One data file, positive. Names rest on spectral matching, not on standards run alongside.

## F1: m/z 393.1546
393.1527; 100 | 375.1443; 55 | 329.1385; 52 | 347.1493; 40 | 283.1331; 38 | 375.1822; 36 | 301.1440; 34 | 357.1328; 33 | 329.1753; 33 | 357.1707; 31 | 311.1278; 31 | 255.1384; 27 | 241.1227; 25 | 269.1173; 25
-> Composition C20H25O8+; not identified further. Confidence 1.00. Eluted at 329 s.
Annotated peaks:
  m/z 393.1527 C20H25O8+ precursor
  m/z 375.1443 C20H23O7+
  m/z 357.1328 C20H21O6+
  m/z 347.1493 C19H23O6+
  m/z 329.1385 C19H21O5+
  m/z 311.1278 C19H19O4+
  m/z 301.1440 C18H21O4+
  m/z 283.1331 C18H19O3+
  m/z 269.1173 C17H17O3+
  m/z 255.1384 C17H19O2+
  m/z 241.1227 C16H17O2+

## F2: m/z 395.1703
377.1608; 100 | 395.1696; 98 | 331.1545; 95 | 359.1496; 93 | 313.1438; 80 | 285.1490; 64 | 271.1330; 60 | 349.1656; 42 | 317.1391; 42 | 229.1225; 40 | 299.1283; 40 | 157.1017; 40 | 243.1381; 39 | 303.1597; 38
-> C20H27O8+; most likely C20H26O8 as [M+H]+. No structure assigned. Likely class: Prenol lipids. Confidence 0.96. Eluted at 318 s.
Annotated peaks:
  m/z 395.1696 C20H27O8+ precursor
  m/z 377.1608 C20H25O7+
  m/z 359.1496 C20H23O6+
  m/z 349.1656 C19H25O6+
  m/z 331.1545 C19H23O5+
  m/z 317.1391 C18H21O5+
  m/z 313.1438 C19H21O4+
  m/z 303.1597 C18H23O4+
  m/z 299.1283 C18H19O4+
  m/z 285.1490 C18H21O3+
  m/z 271.1330 C17H19O3+
  m/z 243.1381 C16H19O2+
  m/z 229.1225 C15H17O2+
  m/z 157.1017 C12H13+

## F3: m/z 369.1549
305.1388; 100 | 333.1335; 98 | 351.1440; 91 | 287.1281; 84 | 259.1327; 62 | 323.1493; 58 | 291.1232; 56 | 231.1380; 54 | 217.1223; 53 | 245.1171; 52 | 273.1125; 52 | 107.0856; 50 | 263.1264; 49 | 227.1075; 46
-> C18H25O8+; most likely C18H24O8 as [M+H]+. No structure assigned. Confidence 0.96. Eluted at 328 s.
Annotated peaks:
  m/z 351.1440 C18H23O7+
  m/z 333.1335 C18H21O6+
  m/z 323.1493 C17H23O6+
  m/z 305.1388 C17H21O5+
  m/z 291.1232 C16H19O5+
  m/z 287.1281 C17H19O4+
  m/z 273.1125 C16H17O4+
  m/z 259.1327 C16H19O3+
  m/z 245.1171 C15H17O3+
  m/z 231.1380 C15H19O2+
  m/z 227.1075 C15H15O2+
  m/z 217.1223 C14H17O2+
  m/z 107.0856 C8H11+

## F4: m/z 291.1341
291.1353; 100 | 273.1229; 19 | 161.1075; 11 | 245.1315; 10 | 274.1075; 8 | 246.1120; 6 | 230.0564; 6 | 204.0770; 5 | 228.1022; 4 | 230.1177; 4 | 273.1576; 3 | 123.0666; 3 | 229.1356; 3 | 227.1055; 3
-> Composition C15H19N2O4+; not identified further. Confidence 0.99. Eluted at 225 s.
Annotated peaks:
  m/z 291.1353 C15H19N2O4+ precursor
  m/z 274.1075 C15H16NO4+
  m/z 273.1229 C15H17N2O3+
  m/z 246.1120 C14H16NO3+
  m/z 230.1177 C14H16NO2+
  m/z 228.1022 C14H14NO2+
  m/z 161.1075 C10H13N2+

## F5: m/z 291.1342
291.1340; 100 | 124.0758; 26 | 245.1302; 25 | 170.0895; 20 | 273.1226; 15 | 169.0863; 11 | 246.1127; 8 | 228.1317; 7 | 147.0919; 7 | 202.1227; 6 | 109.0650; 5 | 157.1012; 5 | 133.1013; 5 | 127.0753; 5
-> Composition C15H19N2O4+; not identified further. Confidence 0.99. Eluted at 236 s.
Annotated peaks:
  m/z 291.1340 C15H19N2O4+ precursor
  m/z 273.1226 C15H17N2O3+
  m/z 246.1127 C14H16NO3+
  m/z 202.1227 C13H16NO+
  m/z 169.0863 C9H13O3+
  m/z 157.1012 C12H13+
  m/z 147.0919 C9H11N2+
  m/z 133.1013 C10H13+
  m/z 127.0753 C7H11O2+
  m/z 124.0758 C7H10NO+
  m/z 109.0650 C7H9O+

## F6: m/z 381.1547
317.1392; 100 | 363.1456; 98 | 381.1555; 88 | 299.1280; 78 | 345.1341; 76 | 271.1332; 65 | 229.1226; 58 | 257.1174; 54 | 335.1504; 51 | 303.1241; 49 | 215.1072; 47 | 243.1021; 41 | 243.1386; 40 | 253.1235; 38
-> C19H25O8+; most likely C19H24O8 as [M+H]+. No structure assigned. Confidence 0.95. Eluted at 279 s.
Annotated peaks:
  m/z 381.1555 C19H25O8+ precursor
  m/z 345.1341 C19H21O6+
  m/z 317.1392 C18H21O5+
  m/z 299.1280 C18H19O4+
  m/z 271.1332 C17H19O3+
  m/z 257.1174 C16H17O3+
  m/z 243.1386 C16H19O2+
  m/z 243.1021 C15H15O3+
  m/z 229.1226 C15H17O2+
  m/z 215.1072 C14H15O2+

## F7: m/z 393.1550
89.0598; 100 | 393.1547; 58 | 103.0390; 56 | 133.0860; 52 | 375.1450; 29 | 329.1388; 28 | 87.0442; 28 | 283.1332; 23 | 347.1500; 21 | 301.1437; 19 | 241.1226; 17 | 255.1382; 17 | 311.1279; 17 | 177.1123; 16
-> Composition C20H25O8+; not identified further. Confidence 0.98. Eluted at 309 s.
Annotated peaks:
  m/z 393.1547 C20H25O8+ precursor
  m/z 375.1450 C20H23O7+
  m/z 347.1500 C19H23O6+
  m/z 329.1388 C19H21O5+
  m/z 311.1279 C19H19O4+
  m/z 301.1437 C18H21O4+
  m/z 283.1332 C18H19O3+
  m/z 255.1382 C17H19O2+
  m/z 241.1226 C16H17O2+
  m/z 177.1123 C8H17O4+
  m/z 133.0860 C6H13O3+
  m/z 103.0390 C4H7O3+
  m/z 89.0598 C4H9O2+
  m/z 87.0442 C4H7O2+

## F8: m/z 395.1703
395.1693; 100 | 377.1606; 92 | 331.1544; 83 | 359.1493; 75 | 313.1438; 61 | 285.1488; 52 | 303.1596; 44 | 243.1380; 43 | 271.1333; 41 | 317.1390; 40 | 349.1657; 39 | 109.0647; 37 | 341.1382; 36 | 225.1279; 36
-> C20H27O8+; most likely C20H26O8 as [M+H]+. No structure assigned. Likely class: Prenol lipids. Confidence 0.94. Eluted at 333 s.
Annotated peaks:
  m/z 395.1693 C20H27O8+ precursor
  m/z 377.1606 C20H25O7+
  m/z 359.1493 C20H23O6+
  m/z 349.1657 C19H25O6+
  m/z 341.1382 C20H21O5+
  m/z 331.1544 C19H23O5+
  m/z 317.1390 C18H21O5+
  m/z 313.1438 C19H21O4+
  m/z 303.1596 C18H23O4+
  m/z 285.1488 C18H21O3+
  m/z 271.1333 C17H19O3+
  m/z 243.1380 C16H19O2+
  m/z 225.1279 C16H17O+
  m/z 109.0647 C7H9O+

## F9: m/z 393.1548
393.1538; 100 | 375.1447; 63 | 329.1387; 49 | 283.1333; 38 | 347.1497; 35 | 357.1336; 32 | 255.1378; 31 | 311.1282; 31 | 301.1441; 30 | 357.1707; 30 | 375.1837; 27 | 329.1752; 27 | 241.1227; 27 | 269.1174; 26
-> Composition C20H25O8+; not identified further. Confidence 1.00. Eluted at 323 s.
Annotated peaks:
  m/z 393.1538 C20H25O8+ precursor
  m/z 375.1447 C20H23O7+
  m/z 357.1336 C20H21O6+
  m/z 347.1497 C19H23O6+
  m/z 329.1387 C19H21O5+
  m/z 311.1282 C19H19O4+
  m/z 301.1441 C18H21O4+
  m/z 283.1333 C18H19O3+
  m/z 269.1174 C17H17O3+
  m/z 255.1378 C17H19O2+
  m/z 241.1227 C16H17O2+

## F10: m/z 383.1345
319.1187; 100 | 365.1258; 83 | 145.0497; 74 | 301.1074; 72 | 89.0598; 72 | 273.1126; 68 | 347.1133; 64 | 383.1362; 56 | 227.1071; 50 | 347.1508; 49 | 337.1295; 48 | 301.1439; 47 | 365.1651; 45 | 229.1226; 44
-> C18H23O9+; most likely C18H22O9 as [M+H]+. No structure assigned. Confidence 0.93. Eluted at 239 s.
Annotated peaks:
  m/z 383.1362 C18H23O9+ precursor
  m/z 347.1133 C18H19O7+
  m/z 319.1187 C17H19O6+
  m/z 301.1074 C17H17O5+
  m/z 273.1126 C16H17O4+
  m/z 229.1226 C15H17O2+
  m/z 227.1071 C15H15O2+
  m/z 145.0497 C6H9O4+
  m/z 89.0598 C4H9O2+

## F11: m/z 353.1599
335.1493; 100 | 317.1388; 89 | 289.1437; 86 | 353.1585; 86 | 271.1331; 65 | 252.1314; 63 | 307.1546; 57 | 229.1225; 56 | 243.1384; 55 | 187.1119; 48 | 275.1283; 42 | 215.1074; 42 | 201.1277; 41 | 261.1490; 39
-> C18H25O7+; most likely C18H24O7 as [M+H]+. No structure assigned. Confidence 0.88. Eluted at 329 s.
Annotated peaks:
  m/z 353.1585 C18H25O7+ precursor
  m/z 335.1493 C18H23O6+
  m/z 317.1388 C18H21O5+
  m/z 307.1546 C17H23O5+
  m/z 289.1437 C17H21O4+
  m/z 275.1283 C16H19O4+
  m/z 271.1331 C17H19O3+
  m/z 261.1490 C16H21O3+
  m/z 243.1384 C16H19O2+
  m/z 229.1225 C15H17O2+
  m/z 215.1074 C14H15O2+
  m/z 201.1277 C14H17O+
  m/z 187.1119 C13H15O+

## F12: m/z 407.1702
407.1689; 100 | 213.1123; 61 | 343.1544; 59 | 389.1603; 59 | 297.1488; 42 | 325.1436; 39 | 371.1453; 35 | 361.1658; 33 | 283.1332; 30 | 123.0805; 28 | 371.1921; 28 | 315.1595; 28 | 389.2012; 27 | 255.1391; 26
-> C21H27O8+; most likely C21H26O8 as [M+H]+. No structure assigned. Likely class: Prenol lipids. Confidence 0.84. Eluted at 334 s.
Annotated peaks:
  m/z 407.1689 C21H27O8+ precursor
  m/z 389.1603 C21H25O7+
  m/z 361.1658 C20H25O6+
  m/z 343.1544 C20H23O5+
  m/z 325.1436 C20H21O4+
  m/z 315.1595 C19H23O4+
  m/z 297.1488 C19H21O3+
  m/z 283.1332 C18H19O3+
  m/z 213.1123 C11H17O4+
  m/z 123.0805 C8H11O+

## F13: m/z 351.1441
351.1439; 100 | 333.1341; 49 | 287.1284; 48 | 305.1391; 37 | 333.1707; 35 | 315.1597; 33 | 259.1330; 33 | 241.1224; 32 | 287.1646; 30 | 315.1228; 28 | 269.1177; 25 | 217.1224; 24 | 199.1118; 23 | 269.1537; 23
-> C18H23O7+; most likely C18H22O7 as [M+H]+. No structure assigned. Confidence 0.88. Eluted at 317 s.
Annotated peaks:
  m/z 351.1439 C18H23O7+ precursor
  m/z 333.1341 C18H21O6+
  m/z 315.1228 C18H19O5+
  m/z 305.1391 C17H21O5+
  m/z 287.1284 C17H19O4+
  m/z 269.1177 C17H17O3+
  m/z 259.1330 C16H19O3+
  m/z 241.1224 C16H17O2+
  m/z 217.1224 C14H17O2+
  m/z 199.1118 C14H15O+

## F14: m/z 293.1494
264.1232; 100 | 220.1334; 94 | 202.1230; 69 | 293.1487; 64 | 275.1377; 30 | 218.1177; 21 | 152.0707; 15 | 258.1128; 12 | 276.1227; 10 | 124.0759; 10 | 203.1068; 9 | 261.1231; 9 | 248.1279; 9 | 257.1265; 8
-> C15H21N2O4+; most likely C15H20N2O4 as [M+H]+. No structure assigned. Confidence 0.89. Eluted at 256 s.
Annotated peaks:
  m/z 293.1487 C15H21N2O4+ precursor
  m/z 276.1227 C15H18NO4+
  m/z 264.1232 C14H18NO4+
  m/z 261.1231 C14H17N2O3+
  m/z 258.1128 C15H16NO3+
  m/z 248.1279 C14H18NO3+
  m/z 220.1334 C13H18NO2+
  m/z 218.1177 C13H16NO2+
  m/z 203.1068 C13H15O2+
  m/z 202.1230 C13H16NO+
  m/z 152.0707 C8H10NO2+
  m/z 124.0759 C7H10NO+

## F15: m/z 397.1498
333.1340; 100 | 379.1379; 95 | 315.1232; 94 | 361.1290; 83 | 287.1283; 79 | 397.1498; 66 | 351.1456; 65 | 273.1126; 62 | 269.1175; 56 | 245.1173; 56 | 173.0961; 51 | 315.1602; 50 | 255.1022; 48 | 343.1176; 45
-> C19H25O9+; most likely C19H24O9 as [M+H]+. No structure assigned. Confidence 0.97. Eluted at 270 s.
Annotated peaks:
  m/z 397.1498 C19H25O9+ precursor
  m/z 379.1379 C19H23O8+
  m/z 361.1290 C19H21O7+
  m/z 343.1176 C19H19O6+
  m/z 333.1340 C18H21O6+
  m/z 315.1232 C18H19O5+
  m/z 287.1283 C17H19O4+
  m/z 273.1126 C16H17O4+
  m/z 269.1175 C17H17O3+
  m/z 255.1022 C16H15O3+
  m/z 245.1173 C15H17O3+
  m/z 173.0961 C12H13O+

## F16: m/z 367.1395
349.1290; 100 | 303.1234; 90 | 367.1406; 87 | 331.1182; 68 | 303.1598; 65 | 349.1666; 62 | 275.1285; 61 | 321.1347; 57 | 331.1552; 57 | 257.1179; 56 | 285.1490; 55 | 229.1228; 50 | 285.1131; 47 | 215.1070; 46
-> C18H23O8+; most likely C18H22O8 as [M+H]+. No structure assigned. Confidence 0.93. Eluted at 291 s.
Annotated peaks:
  m/z 367.1406 C18H23O8+ precursor
  m/z 349.1290 C18H21O7+
  m/z 331.1182 C18H19O6+
  m/z 303.1234 C17H19O5+
  m/z 285.1131 C17H17O4+
  m/z 275.1285 C16H19O4+
  m/z 257.1179 C16H17O3+
  m/z 229.1228 C15H17O2+
  m/z 215.1070 C14H15O2+

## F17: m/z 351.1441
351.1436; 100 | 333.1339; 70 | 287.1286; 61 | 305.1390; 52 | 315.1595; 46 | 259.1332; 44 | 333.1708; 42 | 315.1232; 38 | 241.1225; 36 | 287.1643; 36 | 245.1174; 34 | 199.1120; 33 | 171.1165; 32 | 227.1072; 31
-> C18H23O7+; most likely C18H22O7 as [M+H]+. No structure assigned. Confidence 0.88. Eluted at 323 s.
Annotated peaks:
  m/z 351.1436 C18H23O7+ precursor
  m/z 333.1339 C18H21O6+
  m/z 315.1232 C18H19O5+
  m/z 305.1390 C17H21O5+
  m/z 287.1286 C17H19O4+
  m/z 259.1332 C16H19O3+
  m/z 245.1174 C15H17O3+
  m/z 241.1225 C16H17O2+
  m/z 227.1072 C15H15O2+
  m/z 199.1120 C14H15O+
  m/z 171.1165 C13H15+

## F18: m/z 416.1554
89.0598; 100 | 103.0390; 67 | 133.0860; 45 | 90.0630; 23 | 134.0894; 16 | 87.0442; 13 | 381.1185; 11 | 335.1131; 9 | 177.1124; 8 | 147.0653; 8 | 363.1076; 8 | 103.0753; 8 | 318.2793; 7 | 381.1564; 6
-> C18H26NO10+; most likely C18H22O10 as [M+NH4]+. No structure assigned. Confidence 0.95. Eluted at 230 s.
Annotated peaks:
  m/z 381.1185 C18H21O9+
  m/z 363.1076 C18H19O8+
  m/z 335.1131 C17H19O7+
  m/z 177.1124 C8H17O4+
  m/z 147.0653 C6H11O4+
  m/z 133.0860 C6H13O3+
  m/z 103.0753 C5H11O2+
  m/z 103.0390 C4H7O3+
  m/z 89.0598 C4H9O2+
  m/z 87.0442 C4H7O2+

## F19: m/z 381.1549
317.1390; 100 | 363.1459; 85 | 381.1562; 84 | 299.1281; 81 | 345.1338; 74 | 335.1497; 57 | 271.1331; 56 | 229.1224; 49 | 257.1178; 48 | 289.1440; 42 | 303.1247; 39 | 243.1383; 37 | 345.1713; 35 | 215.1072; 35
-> C19H25O8+; most likely C19H24O8 as [M+H]+. No structure assigned. Confidence 0.94. Eluted at 291 s.
Annotated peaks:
  m/z 381.1562 C19H25O8+ precursor
  m/z 345.1338 C19H21O6+
  m/z 335.1497 C18H23O6+
  m/z 317.1390 C18H21O5+
  m/z 299.1281 C18H19O4+
  m/z 289.1440 C17H21O4+
  m/z 271.1331 C17H19O3+
  m/z 257.1178 C16H17O3+
  m/z 243.1383 C16H19O2+
  m/z 229.1224 C15H17O2+
  m/z 215.1072 C14H15O2+

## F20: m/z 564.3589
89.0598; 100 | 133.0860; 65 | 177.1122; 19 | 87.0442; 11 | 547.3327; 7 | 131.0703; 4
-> [M+NH4]+ of dodecaethylene glycol (C24H50O13); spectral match. OCCOCCOCCOCCOCCOCCOCCOCCOCCOCCOCCOCCO. Class: Organic oxygen compounds / Organooxygen compounds. Eluted at 268 s.
Annotated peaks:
  m/z 547.3327 C24H51O13+
  m/z 177.1122 C8H17O4+ (*CCOCCOCCOCCO)
  m/z 133.0860 C6H13O3+ (*CCOCCOCCO)
  m/z 131.0703 C6H11O3+
  m/z 89.0598 C4H9O2+ (*CCOCCO)
  m/z 87.0442 C4H7O2+

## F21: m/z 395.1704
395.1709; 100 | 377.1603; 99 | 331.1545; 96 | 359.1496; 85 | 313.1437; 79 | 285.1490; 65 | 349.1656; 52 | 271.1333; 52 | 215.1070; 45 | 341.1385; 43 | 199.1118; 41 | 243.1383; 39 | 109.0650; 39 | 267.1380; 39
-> C20H27O8+; most likely C20H26O8 as [M+H]+. No structure assigned. Likely class: Prenol lipids. Confidence 0.93. Eluted at 325 s.
Annotated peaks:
  m/z 395.1709 C20H27O8+ precursor
  m/z 377.1603 C20H25O7+
  m/z 359.1496 C20H23O6+
  m/z 349.1656 C19H25O6+
  m/z 341.1385 C20H21O5+
  m/z 331.1545 C19H23O5+
  m/z 313.1437 C19H21O4+
  m/z 285.1490 C18H21O3+
  m/z 271.1333 C17H19O3+
  m/z 267.1380 C18H19O2+
  m/z 243.1383 C16H19O2+
  m/z 215.1070 C14H15O2+
  m/z 199.1118 C14H15O+
  m/z 109.0650 C7H9O+

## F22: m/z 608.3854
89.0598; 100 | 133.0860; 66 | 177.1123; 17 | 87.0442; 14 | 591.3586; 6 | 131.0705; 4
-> Tentative: HO-PEG13-OH (C26H54O14, [M+NH4]+), OCCOCCOCCOCCOCCOCCOCCOCCOCCOCCOCCOCCOCCO, or a close isomer. Eluted at 283 s.
Annotated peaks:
  m/z 177.1123 C8H17O4+
  m/z 133.0860 C6H13O3+
  m/z 89.0598 C4H9O2+
  m/z 87.0442 C4H7O2+

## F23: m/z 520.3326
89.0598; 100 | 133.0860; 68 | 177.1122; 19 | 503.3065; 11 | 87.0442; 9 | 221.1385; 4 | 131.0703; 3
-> C22H46O12, seen as [M+NH4]+. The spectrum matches undecaethylene glycol, OCCOCCOCCOCCOCCOCCOCCOCCOCCOCCOCCO (MSI level 2). Class: Organic oxygen compounds > Organooxygen compounds. Eluted at 257 s.
Annotated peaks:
  m/z 503.3065 C22H47O12+
  m/z 221.1385 C10H21O5+ (*CCOCCOCCOCCOCCO)
  m/z 177.1122 C8H17O4+ (*CCOCCOCCOCCO)
  m/z 133.0860 C6H13O3+ (*CCOCCOCCO)
  m/z 131.0703 C6H11O3+
  m/z 89.0598 C4H9O2+ (*CCOCCO)
  m/z 87.0442 C4H7O2+

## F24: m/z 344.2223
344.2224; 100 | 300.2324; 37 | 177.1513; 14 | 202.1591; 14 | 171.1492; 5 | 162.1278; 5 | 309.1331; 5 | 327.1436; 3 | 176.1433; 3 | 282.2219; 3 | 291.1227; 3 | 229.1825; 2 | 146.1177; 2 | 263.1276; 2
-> Composition C21H30NO3+; not identified further. Confidence 1.00. Eluted at 315 s.
Annotated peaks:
  m/z 344.2224 C21H30NO3+ precursor
  m/z 300.2324 C20H30NO+
  m/z 282.2219 C20H28N+
  m/z 202.1591 C14H20N+
  m/z 177.1513 C12H19N+•
  m/z 176.1433 C12H18N+
  m/z 162.1278 C11H16N+
  m/z 146.1177 C7H16NO2+
Possible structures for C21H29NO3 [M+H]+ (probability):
  CCc1cc(CCC2(C3CCCC3)CC(=O)CC(=O)O2)cc(CC)n1 30%
  none of these 70%

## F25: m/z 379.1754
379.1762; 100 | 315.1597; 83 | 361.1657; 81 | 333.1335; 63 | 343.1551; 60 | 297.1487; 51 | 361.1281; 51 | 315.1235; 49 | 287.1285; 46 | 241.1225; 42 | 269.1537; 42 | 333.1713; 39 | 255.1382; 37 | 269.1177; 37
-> C20H27O7+; most likely C20H26O7 as [M+H]+. No structure assigned. Confidence 0.93. Eluted at 324 s.
Annotated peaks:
  m/z 379.1762 C20H27O7+ precursor
  m/z 361.1657 C20H25O6+
  m/z 343.1551 C20H23O5+
  m/z 333.1335 C18H21O6+
  m/z 315.1597 C19H23O4+
  m/z 315.1235 C18H19O5+
  m/z 297.1487 C19H21O3+
  m/z 287.1285 C17H19O4+
  m/z 269.1537 C18H21O2+
  m/z 269.1177 C17H17O3+
  m/z 255.1382 C17H19O2+
  m/z 241.1225 C16H17O2+

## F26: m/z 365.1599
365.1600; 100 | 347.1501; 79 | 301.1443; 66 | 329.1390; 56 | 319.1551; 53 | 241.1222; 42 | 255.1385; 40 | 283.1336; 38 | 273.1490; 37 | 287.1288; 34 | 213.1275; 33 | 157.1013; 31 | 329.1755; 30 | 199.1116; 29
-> C19H25O7+; most likely C19H24O7 as [M+H]+. No structure assigned. Confidence 0.89. Eluted at 317 s.
Annotated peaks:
  m/z 365.1600 C19H25O7+ precursor
  m/z 347.1501 C19H23O6+
  m/z 329.1390 C19H21O5+
  m/z 319.1551 C18H23O5+
  m/z 301.1443 C18H21O4+
  m/z 287.1288 C17H19O4+
  m/z 283.1336 C18H19O3+
  m/z 273.1490 C17H21O3+
  m/z 255.1385 C17H19O2+
  m/z 241.1222 C16H17O2+
  m/z 213.1275 C15H17O+
  m/z 199.1116 C14H15O+
  m/z 157.1013 C12H13+

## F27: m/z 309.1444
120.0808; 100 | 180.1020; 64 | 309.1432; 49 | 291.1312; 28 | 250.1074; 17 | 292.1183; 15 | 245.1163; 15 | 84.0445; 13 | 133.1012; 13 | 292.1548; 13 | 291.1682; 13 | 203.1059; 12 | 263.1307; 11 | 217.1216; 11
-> C15H21N2O5+; most likely C15H20N2O5 as [M+H]+. No structure assigned. Likely class: Carboxylic acids and derivatives. Confidence 0.94. Eluted at 250 s.
Annotated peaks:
  m/z 309.1432 C15H21N2O5+ precursor
  m/z 292.1183 C15H18NO5+
  m/z 250.1074 C13H16NO4+
  m/z 217.1216 C14H17O2+
  m/z 203.1059 C13H15O2+
  m/z 180.1020 C10H14NO2+
  m/z 133.1012 C10H13+
  m/z 120.0808 C8H10N+
  m/z 84.0445 C4H6NO+

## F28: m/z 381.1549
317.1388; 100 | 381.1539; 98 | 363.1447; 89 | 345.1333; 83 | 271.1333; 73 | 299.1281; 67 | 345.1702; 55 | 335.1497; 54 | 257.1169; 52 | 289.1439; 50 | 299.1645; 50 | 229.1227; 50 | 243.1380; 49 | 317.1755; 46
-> C19H25O8+; most likely C19H24O8 as [M+H]+. No structure assigned. Confidence 0.96. Eluted at 319 s.
Annotated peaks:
  m/z 381.1539 C19H25O8+ precursor
  m/z 363.1447 C19H23O7+
  m/z 345.1333 C19H21O6+
  m/z 335.1497 C18H23O6+
  m/z 317.1388 C18H21O5+
  m/z 299.1281 C18H19O4+
  m/z 289.1439 C17H21O4+
  m/z 271.1333 C17H19O3+
  m/z 257.1169 C16H17O3+
  m/z 243.1380 C16H19O2+
  m/z 229.1227 C15H17O2+

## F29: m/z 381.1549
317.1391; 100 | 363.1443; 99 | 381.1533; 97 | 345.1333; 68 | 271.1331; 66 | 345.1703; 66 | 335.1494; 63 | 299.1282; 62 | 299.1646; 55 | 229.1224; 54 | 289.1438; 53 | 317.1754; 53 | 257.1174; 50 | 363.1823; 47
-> C19H25O8+; most likely C19H24O8 as [M+H]+. No structure assigned. Confidence 0.94. Eluted at 333 s.
Annotated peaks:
  m/z 381.1533 C19H25O8+ precursor
  m/z 363.1443 C19H23O7+
  m/z 345.1333 C19H21O6+
  m/z 335.1494 C18H23O6+
  m/z 317.1391 C18H21O5+
  m/z 299.1282 C18H19O4+
  m/z 289.1438 C17H21O4+
  m/z 271.1331 C17H19O3+
  m/z 257.1174 C16H17O3+
  m/z 229.1224 C15H17O2+

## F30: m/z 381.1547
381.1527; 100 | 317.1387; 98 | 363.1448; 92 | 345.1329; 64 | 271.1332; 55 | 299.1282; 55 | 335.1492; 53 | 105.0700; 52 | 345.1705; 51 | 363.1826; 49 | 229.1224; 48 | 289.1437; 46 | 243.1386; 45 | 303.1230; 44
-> C19H25O8+; most likely C19H24O8 as [M+H]+. No structure assigned. Confidence 0.95. Eluted at 326 s.
Annotated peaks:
  m/z 381.1527 C19H25O8+ precursor
  m/z 363.1448 C19H23O7+
  m/z 345.1329 C19H21O6+
  m/z 335.1492 C18H23O6+
  m/z 317.1387 C18H21O5+
  m/z 303.1230 C17H19O5+
  m/z 299.1282 C18H19O4+
  m/z 289.1437 C17H21O4+
  m/z 271.1332 C17H19O3+
  m/z 243.1386 C16H19O2+
  m/z 229.1224 C15H17O2+
  m/z 105.0700 C8H9+

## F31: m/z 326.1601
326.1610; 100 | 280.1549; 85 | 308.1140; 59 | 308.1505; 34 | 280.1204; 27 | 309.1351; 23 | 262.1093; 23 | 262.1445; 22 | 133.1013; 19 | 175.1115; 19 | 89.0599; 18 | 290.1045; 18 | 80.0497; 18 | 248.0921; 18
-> Composition C16H24NO6+; not identified further. Likely class: Carboxylic acids and derivatives. Confidence 1.00. Eluted at 252 s.
Annotated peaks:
  m/z 326.1610 C16H24NO6+ precursor
  m/z 280.1549 C15H22NO4+
  m/z 262.1445 C15H20NO3+
  m/z 248.0921 C13H14NO4+
  m/z 175.1115 C12H15O+
  m/z 133.1013 C10H13+
  m/z 89.0599 C4H9O2+
  m/z 80.0497 C5H6N+

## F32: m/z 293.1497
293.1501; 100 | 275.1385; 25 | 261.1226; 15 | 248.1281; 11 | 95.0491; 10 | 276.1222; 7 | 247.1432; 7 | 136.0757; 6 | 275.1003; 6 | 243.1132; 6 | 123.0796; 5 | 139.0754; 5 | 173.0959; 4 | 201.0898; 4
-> Composition C15H21N2O4+; not identified further. Confidence 0.99. Eluted at 224 s.
Annotated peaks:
  m/z 293.1501 C15H21N2O4+ precursor
  m/z 276.1222 C15H18NO4+
  m/z 275.1385 C15H19N2O3+
  m/z 261.1226 C14H17N2O3+
  m/z 248.1281 C14H18NO3+
  m/z 243.1132 C14H15N2O2+
  m/z 173.0959 C12H13O+
  m/z 139.0754 C8H11O2+
  m/z 136.0757 C8H10NO+
  m/z 123.0796 C8H11O+
  m/z 95.0491 C6H7O+
Possible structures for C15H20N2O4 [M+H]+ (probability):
  Epiderstatin, CC1CC(C)C(O)=NC1=CC(=O)CC1CC(=O)N=C(O)C1 5%
  Bripiodionen, CC(C)C1OC(=C2C(=O)C(CC(N)=O)N=C2O)C=CC1C 5%
  none of these 90%

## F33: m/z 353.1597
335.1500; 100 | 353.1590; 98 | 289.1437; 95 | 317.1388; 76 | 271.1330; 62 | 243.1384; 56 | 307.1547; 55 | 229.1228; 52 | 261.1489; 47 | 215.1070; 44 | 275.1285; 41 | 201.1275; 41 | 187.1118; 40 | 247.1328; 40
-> C18H25O7+; most likely C18H24O7 as [M+H]+. No structure assigned. Confidence 0.89. Eluted at 316 s.
Annotated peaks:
  m/z 353.1590 C18H25O7+ precursor
  m/z 335.1500 C18H23O6+
  m/z 317.1388 C18H21O5+
  m/z 307.1547 C17H23O5+
  m/z 289.1437 C17H21O4+
  m/z 275.1285 C16H19O4+
  m/z 271.1330 C17H19O3+
  m/z 261.1489 C16H21O3+
  m/z 247.1328 C15H19O3+
  m/z 243.1384 C16H19O2+
  m/z 229.1228 C15H17O2+
  m/z 215.1070 C14H15O2+
  m/z 201.1275 C14H17O+
  m/z 187.1118 C13H15O+

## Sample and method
Source given for the study: environmental samples
MS platform: Q Exactive
Material: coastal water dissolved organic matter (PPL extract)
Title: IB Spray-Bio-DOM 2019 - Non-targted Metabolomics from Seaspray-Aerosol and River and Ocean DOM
